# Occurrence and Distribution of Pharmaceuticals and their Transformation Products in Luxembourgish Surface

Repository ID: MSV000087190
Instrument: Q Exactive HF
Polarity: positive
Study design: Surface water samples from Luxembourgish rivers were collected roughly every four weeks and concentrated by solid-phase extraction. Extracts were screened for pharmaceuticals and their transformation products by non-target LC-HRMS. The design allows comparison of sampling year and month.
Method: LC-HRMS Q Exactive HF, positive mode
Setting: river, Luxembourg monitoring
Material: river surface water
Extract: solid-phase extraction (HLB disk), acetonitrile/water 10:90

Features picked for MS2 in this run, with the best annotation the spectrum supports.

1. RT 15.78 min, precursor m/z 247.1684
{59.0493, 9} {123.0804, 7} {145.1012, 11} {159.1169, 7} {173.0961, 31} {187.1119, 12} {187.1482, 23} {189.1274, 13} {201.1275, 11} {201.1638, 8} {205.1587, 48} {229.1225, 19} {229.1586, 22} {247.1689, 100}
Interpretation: Ion formula C16H23O2+; adduct and structure open. Estimated probability 0.99.
Fragment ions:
m/z 247.1689 C16H23O2+ precursor
m/z 229.1586 C16H21O+ loss of H2O
m/z 205.1587 C14H21O+ loss of C2H2O
m/z 201.1638 C15H21+ loss of CH2O2
m/z 201.1275 C14H17O+ loss of C2H6O
m/z 189.1274 C13H17O+ loss of C3H6O
m/z 187.1482 C14H19+ loss of C2H4O2
m/z 187.1119 C13H15O+ loss of C3H8O
m/z 173.0961 C12H13O+ loss of C4H10O
m/z 159.1169 C12H15+ loss of C4H8O2
m/z 145.1012 C11H13+
m/z 123.0804 C8H11O+
m/z 59.0493 C3H7O+

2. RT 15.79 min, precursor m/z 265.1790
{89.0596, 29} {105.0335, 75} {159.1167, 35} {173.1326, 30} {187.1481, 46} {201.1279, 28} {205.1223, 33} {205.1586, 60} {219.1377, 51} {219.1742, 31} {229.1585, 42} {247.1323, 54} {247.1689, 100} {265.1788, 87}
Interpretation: Ion formula C16H25O3+; adduct and structure open. Estimated probability 0.99.
Fragment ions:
m/z 265.1788 C16H25O3+ precursor
m/z 247.1689 C16H23O2+ loss of H2O
m/z 229.1585 C16H21O+ loss of 2 H2O
m/z 219.1742 C15H23O+ loss of CH2O2
m/z 219.1377 C14H19O2+ loss of C2H6O
m/z 205.1586 C14H21O+ loss of C2H4O2
m/z 205.1223 C13H17O2+ loss of C3H8O
m/z 201.1279 C14H17O+ loss of C2H8O2
m/z 187.1481 C14H19+ loss of C2H6O3
m/z 173.1326 C13H17+ loss of C3H8O3
m/z 159.1167 C12H15+
m/z 105.0335 C7H5O+

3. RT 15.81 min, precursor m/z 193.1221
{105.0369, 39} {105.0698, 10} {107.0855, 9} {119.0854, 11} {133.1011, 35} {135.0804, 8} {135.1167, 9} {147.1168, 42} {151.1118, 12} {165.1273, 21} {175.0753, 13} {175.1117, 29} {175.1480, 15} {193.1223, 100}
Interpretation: Ion formula C12H17O2+; adduct and structure open. Estimated probability 0.99.
Fragment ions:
m/z 193.1223 C12H17O2+ precursor
m/z 175.1117 C12H15O+ loss of H2O
m/z 165.1273 C11H17O+ loss of CO
m/z 151.1118 C10H15O+ loss of C2H2O
m/z 147.1168 C11H15+ loss of CH2O2
m/z 135.1167 C10H15+ loss of C2H2O2
m/z 135.0804 C9H11O+ loss of C3H6O
m/z 133.1011 C10H13+ loss of C2H4O2
m/z 119.0854 C9H11+ loss of C3H6O2
m/z 107.0855 C8H11+ loss of C4H6O2
m/z 105.0698 C8H9+ loss of C4H8O2

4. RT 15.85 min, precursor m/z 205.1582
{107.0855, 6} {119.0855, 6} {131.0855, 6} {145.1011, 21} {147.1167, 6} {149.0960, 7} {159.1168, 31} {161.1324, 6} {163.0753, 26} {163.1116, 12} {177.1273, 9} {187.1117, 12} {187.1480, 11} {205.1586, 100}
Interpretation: Ion formula C14H21O+; adduct and structure open. Estimated probability 1.00. May be an in-source fragment of 1.
Fragment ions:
m/z 205.1586 C14H21O+ precursor
m/z 187.1480 C14H19+ loss of H2O
m/z 177.1273 C12H17O+ loss of C2H4
m/z 163.1116 C11H15O+ loss of C3H6
m/z 161.1324 C12H17+ loss of C2H4O
m/z 159.1168 C12H15+ loss of C2H6O
m/z 149.0960 C10H13O+ loss of C4H8
m/z 147.1167 C11H15+ loss of C3H6O
m/z 145.1011 C11H13+ loss of C3H8O
m/z 131.0855 C10H11+ loss of C4H10O
m/z 119.0855 C9H11+ loss of C5H10O
m/z 107.0855 C8H11+ loss of C6H10O

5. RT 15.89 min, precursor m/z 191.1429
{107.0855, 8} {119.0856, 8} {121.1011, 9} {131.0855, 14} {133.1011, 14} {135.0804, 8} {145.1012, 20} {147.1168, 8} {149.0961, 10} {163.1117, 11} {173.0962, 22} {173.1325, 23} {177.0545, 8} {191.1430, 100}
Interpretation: Ion formula C13H19O+; adduct and structure open. Estimated probability 1.00.
Fragment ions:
m/z 191.1430 C13H19O+ precursor
m/z 173.1325 C13H17+ loss of H2O
m/z 163.1117 C11H15O+ loss of C2H4
m/z 149.0961 C10H13O+ loss of C3H6
m/z 147.1168 C11H15+ loss of C2H4O
m/z 145.1012 C11H13+ loss of C2H6O
m/z 135.0804 C9H11O+ loss of C4H8
m/z 133.1011 C10H13+ loss of C3H6O
m/z 131.0855 C10H11+ loss of C3H8O
m/z 121.1011 C9H13+ loss of C4H6O
m/z 119.0856 C9H11+ loss of C4H8O
m/z 107.0855 C8H11+ loss of C5H8O

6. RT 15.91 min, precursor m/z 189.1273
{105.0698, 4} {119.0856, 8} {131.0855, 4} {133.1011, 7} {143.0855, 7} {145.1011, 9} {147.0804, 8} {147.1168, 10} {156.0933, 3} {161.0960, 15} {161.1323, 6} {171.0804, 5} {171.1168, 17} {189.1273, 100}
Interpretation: Ion formula C13H17O+; adduct and structure open. Estimated probability 1.00.
Fragment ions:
m/z 189.1273 C13H17O+ precursor
m/z 171.1168 C13H15+ loss of H2O
m/z 161.1323 C12H17+ loss of CO
m/z 161.0960 C11H13O+ loss of C2H4
m/z 156.0933 C12H12+•
m/z 147.1168 C11H15+ loss of C2H2O
m/z 147.0804 C10H11O+ loss of C3H6
m/z 145.1011 C11H13+ loss of C2H4O
m/z 143.0855 C11H11+ loss of C2H6O
m/z 133.1011 C10H13+ loss of C3H4O
m/z 131.0855 C10H11+ loss of C3H6O
m/z 119.0856 C9H11+ loss of C4H6O
m/z 105.0698 C8H9+ loss of C5H8O

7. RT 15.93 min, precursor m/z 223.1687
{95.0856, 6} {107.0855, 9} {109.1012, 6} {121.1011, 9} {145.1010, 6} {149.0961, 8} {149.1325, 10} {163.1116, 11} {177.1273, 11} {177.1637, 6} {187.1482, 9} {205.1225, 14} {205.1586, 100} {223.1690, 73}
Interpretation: Ion C14H23O2+, likely [M+H]+ of C14H22O2; structure open. Estimated probability 0.85.
Fragment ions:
m/z 223.1690 C14H23O2+ precursor
m/z 205.1586 C14H21O+ loss of H2O
m/z 187.1482 C14H19+ loss of 2 H2O
m/z 177.1637 C13H21+ loss of CH2O2
m/z 177.1273 C12H17O+ loss of C2H6O
m/z 163.1116 C11H15O+ loss of C3H8O
m/z 149.1325 C11H17+ loss of C3H6O2
m/z 149.0961 C10H13O+ loss of C4H10O
m/z 145.1010 C11H13+ loss of C3H10O2
m/z 121.1011 C9H13+
m/z 109.1012 C8H13+
m/z 107.0855 C8H11+
m/z 95.0856 C7H11+

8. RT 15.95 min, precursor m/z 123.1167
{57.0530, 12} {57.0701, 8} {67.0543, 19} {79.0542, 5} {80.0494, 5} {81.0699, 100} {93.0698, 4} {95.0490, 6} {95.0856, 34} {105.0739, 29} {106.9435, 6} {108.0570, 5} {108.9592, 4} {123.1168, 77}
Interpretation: Ion formula C9H15+; adduct and structure open. Estimated probability 0.99.
Fragment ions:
m/z 123.1168 C9H15+ precursor
m/z 95.0856 C7H11+ loss of C2H4
m/z 81.0699 C6H9+ loss of C3H6
m/z 79.0542 C6H7+ loss of C3H8
m/z 67.0543 C5H7+ loss of C4H8
m/z 57.0701 C4H9+ loss of C5H6

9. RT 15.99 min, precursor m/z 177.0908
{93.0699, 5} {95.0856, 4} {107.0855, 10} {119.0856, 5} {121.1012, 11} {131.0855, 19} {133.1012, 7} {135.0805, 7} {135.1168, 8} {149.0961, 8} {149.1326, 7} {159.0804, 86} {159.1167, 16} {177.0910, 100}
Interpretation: Ion formula C11H13O2+; adduct and structure open. Estimated probability 1.00.
Fragment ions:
m/z 177.0910 C11H13O2+ precursor
m/z 159.0804 C11H11O+ loss of H2O
m/z 149.0961 C10H13O+ loss of CO
m/z 135.0805 C9H11O+ loss of C2H2O
m/z 133.1012 C10H13+ loss of CO2
m/z 131.0855 C10H11+ loss of CH2O2
m/z 121.1012 C9H13+ loss of C2O2
m/z 119.0856 C9H11+ loss of C2H2O2
m/z 107.0855 C8H11+ loss of C3H2O2
m/z 95.0856 C7H11+ loss of C4H2O2
m/z 93.0699 C7H9+ loss of C4H4O2

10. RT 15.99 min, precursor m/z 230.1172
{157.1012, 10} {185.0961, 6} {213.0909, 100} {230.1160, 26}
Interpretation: Ion formula C14H16NO2+; adduct and structure open. Estimated probability 0.99.
Fragment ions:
m/z 230.1160 C14H16NO2+ precursor
m/z 213.0909 C14H13O2+ loss of NH3
m/z 185.0961 C13H13O+ loss of CH3NO
m/z 157.1012 C12H13+ loss of C2H3NO2

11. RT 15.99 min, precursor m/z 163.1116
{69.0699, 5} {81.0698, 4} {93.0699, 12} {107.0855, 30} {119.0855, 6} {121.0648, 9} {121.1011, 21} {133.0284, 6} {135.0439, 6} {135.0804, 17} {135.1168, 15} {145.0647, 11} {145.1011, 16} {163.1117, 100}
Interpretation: Ion formula C11H15O+; adduct and structure open. Estimated probability 1.00.
Fragment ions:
m/z 163.1117 C11H15O+ precursor
m/z 145.1011 C11H13+ loss of H2O
m/z 135.1168 C10H15+ loss of CO
m/z 135.0804 C9H11O+ loss of C2H4
m/z 121.1011 C9H13+ loss of C2H2O
m/z 121.0648 C8H9O+ loss of C3H6
m/z 119.0855 C9H11+ loss of C2H4O
m/z 107.0855 C8H11+ loss of C3H4O
m/z 93.0699 C7H9+ loss of C4H6O
m/z 81.0698 C6H9+ loss of C5H6O
m/z 69.0699 C5H9+ loss of C6H6O

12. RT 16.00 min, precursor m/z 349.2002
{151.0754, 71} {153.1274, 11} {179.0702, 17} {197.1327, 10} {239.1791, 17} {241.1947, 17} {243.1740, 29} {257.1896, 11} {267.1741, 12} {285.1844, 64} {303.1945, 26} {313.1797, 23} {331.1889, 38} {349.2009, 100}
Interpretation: Ion formula C20H29O5+; adduct and structure open. Estimated probability 1.00.
Fragment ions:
m/z 349.2009 C20H29O5+ precursor
m/z 331.1889 C20H27O4+ loss of H2O
m/z 313.1797 C20H25O3+ loss of 2 H2O
m/z 303.1945 C19H27O3+ loss of CH2O2
m/z 285.1844 C19H25O2+ loss of CH2O2 + H2O
m/z 267.1741 C19H23O+ loss of CH6O4
m/z 257.1896 C18H25O+ loss of C2H4O4
m/z 243.1740 C17H23O+
m/z 241.1947 C18H25+
m/z 239.1791 C18H23+
m/z 197.1327 C15H17+
m/z 179.0702 C10H11O3+
m/z 153.1274 C10H17O+
m/z 151.0754 C9H11O2+
